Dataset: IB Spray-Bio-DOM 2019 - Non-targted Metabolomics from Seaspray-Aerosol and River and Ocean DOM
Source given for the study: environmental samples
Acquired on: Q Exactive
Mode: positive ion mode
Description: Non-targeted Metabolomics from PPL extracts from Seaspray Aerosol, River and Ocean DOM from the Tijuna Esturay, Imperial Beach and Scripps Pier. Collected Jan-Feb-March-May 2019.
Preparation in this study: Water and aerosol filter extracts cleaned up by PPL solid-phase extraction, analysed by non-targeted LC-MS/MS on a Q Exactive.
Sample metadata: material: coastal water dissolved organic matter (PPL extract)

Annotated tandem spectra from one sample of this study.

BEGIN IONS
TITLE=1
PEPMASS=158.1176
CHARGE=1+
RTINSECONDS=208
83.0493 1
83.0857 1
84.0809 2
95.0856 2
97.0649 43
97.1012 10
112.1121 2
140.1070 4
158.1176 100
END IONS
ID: The ion is C8H16NO2+. Estimated probability 1.00.
Peaks:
- 158.1176 = C8H16NO2+ (precursor)
- 140.1070 = C8H14NO+ (H2O lost)
- 97.1012 = C7H13+ (CH3NO2 lost)
- 97.0649 = C6H9O+ (C2H7NO lost)
- 95.0856 = C7H11+ (CH5NO2 lost)

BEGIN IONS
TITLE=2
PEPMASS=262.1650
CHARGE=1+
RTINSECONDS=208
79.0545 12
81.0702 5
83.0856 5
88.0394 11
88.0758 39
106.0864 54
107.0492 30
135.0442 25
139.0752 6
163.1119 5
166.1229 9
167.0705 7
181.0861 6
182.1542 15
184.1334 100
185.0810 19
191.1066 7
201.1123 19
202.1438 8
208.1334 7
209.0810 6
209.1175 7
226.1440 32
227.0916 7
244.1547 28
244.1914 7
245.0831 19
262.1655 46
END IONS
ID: Ion formula probably C12H24NO5+. Estimated probability 0.79.
Peaks:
- 262.1655 = C12H24NO5+ (precursor)
- 244.1547 = C12H22NO4+ (H2O lost)
- 226.1440 = C12H20NO3+ (2 H2O lost)
- 209.1175 = C12H17O3+ (2 H2O + NH3 lost)
- 208.1334 = C12H18NO2+ (3 H2O lost)
- 202.1438 = C10H20NO3+ (C2H4O2 lost)
- 201.1123 = C10H17O4+ (C2H7NO lost)
- 191.1066 = C12H15O2+ (H9NO3 lost)
- 185.0810 = C9H13O4+ (C3H11NO lost)
- 184.1334 = C10H18NO2+ (C2H6O3 lost)
- 182.1542 = C11H20NO+ (CH4O4 lost)
- 181.0861 = C10H13O3+ (C2H11NO2 lost)
- 167.0705 = C9H11O3+ (C3H13NO2 lost)
- 166.1229 = C10H16NO+ (C2H8O4 lost)
- 163.1119 = C11H15O+ (CH9NO4 lost)
- 139.0752 = C8H11O2+
- 135.0442 = C8H7O2+
- 107.0492 = C7H7O+
- 106.0864 = C4H12NO2+
- 88.0758 = C4H10NO+
- 88.0394 = C3H6NO2+
- 83.0856 = C6H11+
- 81.0702 = C6H9+
- 79.0545 = C6H7+

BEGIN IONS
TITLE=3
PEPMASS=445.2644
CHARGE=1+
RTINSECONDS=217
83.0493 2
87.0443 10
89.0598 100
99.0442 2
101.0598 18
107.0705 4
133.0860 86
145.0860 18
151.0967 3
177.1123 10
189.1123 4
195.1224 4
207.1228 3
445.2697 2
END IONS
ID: Ion C19H41O11+, likely [M+H]+ of C19H40O11; structure open. Class: Glycerolipids. Estimated probability 0.98.
Peaks:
- 445.2697 = C19H41O11+ (precursor)
- 195.1224 = C8H19O5+
- 189.1123 = C9H17O4+
- 177.1123 = C8H17O4+
- 145.0860 = C7H13O3+
- 107.0705 = C4H11O3+
- 101.0598 = C5H9O2+
- 89.0598 = C4H9O2+
- 87.0443 = C4H7O2+

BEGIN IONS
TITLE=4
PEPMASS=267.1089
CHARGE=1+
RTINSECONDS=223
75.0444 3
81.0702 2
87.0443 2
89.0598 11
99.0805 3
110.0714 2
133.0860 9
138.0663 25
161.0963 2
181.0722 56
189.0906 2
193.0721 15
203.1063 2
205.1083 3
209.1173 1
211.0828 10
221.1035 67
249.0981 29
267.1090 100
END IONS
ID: [M+H]+ of C11H14N4O4. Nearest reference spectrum 1-(3-carboxypropyl)-3,7-dimethylxanthine, Cn1cnc2c1c(=O)n(CCCC(=O)O)c(=O)n2C; the fit is partial, so an isomer is as likely.
Peaks:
- 267.1090 = C11H15N4O4+ (precursor)
- 249.0981 = C11H13N4O3+ (H2O lost)
- 221.1035 = C10H13N4O2+ (CH2O2 lost)
- 211.0828 = C8H11N4O3+ (C3H4O lost)
- 205.1083 = C10H13N4O+ (CH2O3 lost)
- 193.0721 = C8H9N4O2+ (C3H6O2 lost)
- 181.0722 = C7H9N4O2+ (C4H6O2 lost)
- 138.0663 = C6H8N3O+
- 110.0714 = C5H8N3+
- 87.0443 = C4H7O2+

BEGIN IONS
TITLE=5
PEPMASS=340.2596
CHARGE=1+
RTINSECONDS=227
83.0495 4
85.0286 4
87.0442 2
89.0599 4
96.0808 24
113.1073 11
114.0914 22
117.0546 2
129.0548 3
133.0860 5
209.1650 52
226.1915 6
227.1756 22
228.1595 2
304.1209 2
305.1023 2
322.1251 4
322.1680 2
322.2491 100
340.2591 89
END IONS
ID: The ion is C18H34N3O3+. Class: Lactams. Estimated probability 0.99.
Peaks:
- 340.2591 = C18H34N3O3+ (precursor)
- 322.2491 = C18H32N3O2+ (H2O lost)
- 227.1756 = C12H23N2O2+
- 226.1915 = C12H24N3O+
- 209.1650 = C12H21N2O+
- 114.0914 = C6H12NO+
- 113.1073 = C6H13N2+
- 96.0808 = C6H10N+
- 85.0286 = C4H5O2+

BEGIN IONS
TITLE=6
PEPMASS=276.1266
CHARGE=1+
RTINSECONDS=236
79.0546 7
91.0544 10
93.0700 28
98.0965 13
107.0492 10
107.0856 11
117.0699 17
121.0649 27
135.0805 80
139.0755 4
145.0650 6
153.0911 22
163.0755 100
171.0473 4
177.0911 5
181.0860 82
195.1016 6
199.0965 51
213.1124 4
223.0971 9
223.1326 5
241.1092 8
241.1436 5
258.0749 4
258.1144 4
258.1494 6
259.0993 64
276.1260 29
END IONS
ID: The ion is C12H22NO4S+. Estimated probability 0.99.
Peaks:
- 276.1260 = C12H22NO4S+ (precursor)
- 259.0993 = C12H19O4S+ (NH3 lost)
- 213.1124 = C11H17O4+ (CH5NS lost)
- 199.0965 = C10H15O4+ (C2H7NS lost)
- 195.1016 = C11H15O3+ (CH7NOS lost)
- 181.0860 = C10H13O3+ (C2H9NOS lost)
- 177.0911 = C11H13O2+ (CH9NO2S lost)
- 171.0473 = C8H11O2S+
- 163.0755 = C10H11O2+
- 153.0911 = C9H13O2+
- 145.0650 = C10H9O+
- 139.0755 = C8H11O2+
- 135.0805 = C9H11O+
- 121.0649 = C8H9O+
- 117.0699 = C9H9+
- 107.0856 = C8H11+
- 107.0492 = C7H7O+
- 93.0700 = C7H9+
- 91.0544 = C7H7+
- 79.0546 = C6H7+

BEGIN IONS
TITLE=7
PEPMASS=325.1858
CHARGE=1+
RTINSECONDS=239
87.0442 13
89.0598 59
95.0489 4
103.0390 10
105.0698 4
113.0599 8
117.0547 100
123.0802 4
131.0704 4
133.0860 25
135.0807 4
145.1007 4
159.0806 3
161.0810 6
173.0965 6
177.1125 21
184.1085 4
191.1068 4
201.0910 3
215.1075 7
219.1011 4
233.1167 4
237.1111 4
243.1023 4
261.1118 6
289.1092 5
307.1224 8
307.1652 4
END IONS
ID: Ion C14H29O8+, likely [M+H]+ of C14H28O8; structure open. Estimated probability 0.95.
Peaks:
- 177.1125 = C8H17O4+
- 173.0965 = C12H13O+
- 161.0810 = C7H13O4+
- 117.0547 = C5H9O3+
- 113.0599 = C6H9O2+
- 103.0390 = C4H7O3+
- 89.0598 = C4H9O2+
- 87.0442 = C4H7O2+

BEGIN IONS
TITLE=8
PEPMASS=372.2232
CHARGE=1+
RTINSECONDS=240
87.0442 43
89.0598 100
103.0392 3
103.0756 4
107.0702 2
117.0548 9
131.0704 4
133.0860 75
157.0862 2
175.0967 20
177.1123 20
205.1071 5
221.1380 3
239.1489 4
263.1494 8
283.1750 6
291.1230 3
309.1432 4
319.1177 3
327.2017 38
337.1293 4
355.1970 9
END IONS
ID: Ion C15H34NO9+, likely [M+NH4]+ of C15H30O9; structure open. Class: Carboxylic acids and derivatives. Estimated probability 0.94.
Peaks:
- 355.1970 = C15H31O9+ (NH3 lost)
- 327.2017 = C14H31O8+ (CH3NO lost)
- 283.1750 = C12H27O7+ (C3H7NO2 lost)
- 263.1494 = C12H23O6+
- 239.1489 = C10H23O6+
- 177.1123 = C8H17O4+
- 175.0967 = C8H15O4+
- 131.0704 = C6H11O3+
- 117.0548 = C5H9O3+
- 89.0598 = C4H9O2+
- 87.0442 = C4H7O2+
Structure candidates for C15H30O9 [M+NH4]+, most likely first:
- O=C(O)CCOCCOCCOCCOCCOCCOCCO 0.43
- COC(=O)COCCOCCOCCOCCOCCOCCO 0.09
- none of these 0.48

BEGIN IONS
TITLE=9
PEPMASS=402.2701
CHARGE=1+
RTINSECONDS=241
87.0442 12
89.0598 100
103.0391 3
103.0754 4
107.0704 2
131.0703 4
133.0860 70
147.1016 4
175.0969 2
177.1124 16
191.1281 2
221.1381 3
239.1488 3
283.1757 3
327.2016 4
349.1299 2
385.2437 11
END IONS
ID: Ion C17H40NO9+, likely [M+NH4]+ of C17H36O9; structure open. Estimated probability 0.98.
Peaks:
- 385.2437 = C17H37O9+ (NH3 lost)
- 177.1124 = C8H17O4+
- 131.0703 = C6H11O3+
- 89.0598 = C4H9O2+
- 87.0442 = C4H7O2+

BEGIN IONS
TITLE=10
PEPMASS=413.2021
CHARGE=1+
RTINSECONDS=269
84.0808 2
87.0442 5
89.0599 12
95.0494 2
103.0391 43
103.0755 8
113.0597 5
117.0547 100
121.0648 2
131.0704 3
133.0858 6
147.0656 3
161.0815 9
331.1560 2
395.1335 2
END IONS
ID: Ion C17H33O11+, likely [M+H]+ of C17H32O11; structure open. Class: Carboxylic acids and derivatives. Estimated probability 0.93.
Peaks:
- 161.0815 = C7H13O4+
- 117.0547 = C5H9O3+
- 113.0597 = C6H9O2+
- 103.0755 = C5H11O2+
- 103.0391 = C4H7O3+
- 89.0599 = C4H9O2+
- 87.0442 = C4H7O2+
Structure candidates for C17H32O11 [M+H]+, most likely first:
- COC(=O)COCCOCCOCCOCCOCCOCCOCC(=O)O 0.50
- none of these 0.50

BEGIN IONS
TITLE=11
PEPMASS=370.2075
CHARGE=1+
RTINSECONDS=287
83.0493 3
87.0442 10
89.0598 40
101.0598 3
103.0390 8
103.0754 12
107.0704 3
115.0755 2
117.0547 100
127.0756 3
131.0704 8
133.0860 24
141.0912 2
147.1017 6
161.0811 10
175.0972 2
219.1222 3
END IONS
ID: Ion C15H32NO9+, likely [M+NH4]+ of C15H28O9; structure open. Class: Carboxylic acids and derivatives. Estimated probability 0.92.
Peaks:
- 161.0811 = C7H13O4+
- 147.1017 = C7H15O3+
- 131.0704 = C6H11O3+
- 117.0547 = C5H9O3+
- 103.0754 = C5H11O2+
- 103.0390 = C4H7O3+
- 89.0598 = C4H9O2+
- 87.0442 = C4H7O2+
Structure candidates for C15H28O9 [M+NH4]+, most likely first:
- COC(=O)CCOCCOCCOCCOCCOCC(=O)OC 0.17
- COC(=O)CCOCCOCCOCCOCCOCCC(=O)O 0.13
- CCOC(=O)COCCOCCOCCOCCOCC(=O)OC (in silico) 0.09
- none of these 0.61

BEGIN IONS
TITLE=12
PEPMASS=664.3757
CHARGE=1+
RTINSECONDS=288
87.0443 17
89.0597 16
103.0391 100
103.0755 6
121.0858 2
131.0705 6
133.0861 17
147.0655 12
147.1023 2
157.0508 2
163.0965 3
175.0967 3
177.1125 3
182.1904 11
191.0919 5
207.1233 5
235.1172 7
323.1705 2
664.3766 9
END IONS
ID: Ion C28H58NO16+, likely [M+NH4]+ of C28H54O16; structure open. Class: Carboxylic acids and derivatives. Estimated probability 0.95.
Peaks:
- 664.3766 = C28H58NO16+ (precursor)
- 235.1172 = C10H19O6+
- 207.1233 = C9H19O5+
- 191.0919 = C8H15O5+
- 182.1904 = C12H24N+
- 147.0655 = C6H11O4+
- 131.0705 = C6H11O3+
- 103.0755 = C5H11O2+
- 103.0391 = C4H7O3+
- 89.0597 = C4H9O2+
- 87.0443 = C4H7O2+
Structure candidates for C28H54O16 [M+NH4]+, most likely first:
- COC(=O)CCOCCOCCOCCOCCOCCOCCOCCOCCOCCOCCOCCOCC(=O)O 0.12
- CC(=O)OCCOCCOCCOCCOCCOCCOCCOCCOCCOCCOCCOCCOCC(=O)O 0.11
- COC(=O)COCCOCCOCCOCCOCCOCCOCCOCCOCCOCCOCCOCC(=O)OC 0.09
- COC(=O)CCOCCOCCOCCOCCOCCOCCOCCOCCOCCOCCOCCOC(=O)OC (in silico) 0.03
- none of these 0.65
